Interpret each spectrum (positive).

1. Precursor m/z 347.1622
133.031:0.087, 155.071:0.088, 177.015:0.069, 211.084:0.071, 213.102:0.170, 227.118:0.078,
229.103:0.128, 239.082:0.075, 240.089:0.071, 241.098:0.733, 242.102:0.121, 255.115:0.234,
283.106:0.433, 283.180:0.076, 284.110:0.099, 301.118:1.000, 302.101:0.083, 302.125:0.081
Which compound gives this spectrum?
C18H23N2O5+; most likely C18H22N2O5 as [M+H]+. No structure assigned. Estimated probability 0.91. Retention 3.6 min.

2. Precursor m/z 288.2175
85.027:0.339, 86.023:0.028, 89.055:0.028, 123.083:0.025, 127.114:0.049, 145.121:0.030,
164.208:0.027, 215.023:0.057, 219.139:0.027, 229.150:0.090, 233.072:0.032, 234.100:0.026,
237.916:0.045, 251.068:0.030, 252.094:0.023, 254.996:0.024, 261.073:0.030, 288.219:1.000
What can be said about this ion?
The ion is C15H30NO4+. Likely class: Fatty Acyls. Estimated probability 0.99. Retention 3.6 min.

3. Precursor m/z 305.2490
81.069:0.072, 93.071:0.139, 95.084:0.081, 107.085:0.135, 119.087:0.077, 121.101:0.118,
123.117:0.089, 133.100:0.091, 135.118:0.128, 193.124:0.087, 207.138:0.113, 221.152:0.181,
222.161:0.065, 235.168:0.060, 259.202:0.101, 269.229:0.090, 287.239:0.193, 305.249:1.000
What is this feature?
[M+H]+ of C20H32O2. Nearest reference: FA 20:4; the fit is partial. The chain is known only by its carbons and double bonds. Class: fatty acid. Retention 7.1 min.

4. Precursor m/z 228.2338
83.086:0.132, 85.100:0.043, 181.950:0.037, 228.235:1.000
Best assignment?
The ion is C14H30NO+. Estimated probability 0.92. Retention 7.2 min.

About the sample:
Source: Homo sapiens
Acquired on: impact
Study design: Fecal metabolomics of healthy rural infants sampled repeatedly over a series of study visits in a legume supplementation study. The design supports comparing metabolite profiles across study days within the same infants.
Time: day 18
Extract: ethanol-water (9:1)
Material: feces
Clinical group: healthy
Method: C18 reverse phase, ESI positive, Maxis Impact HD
Project: Malawi Legume Study
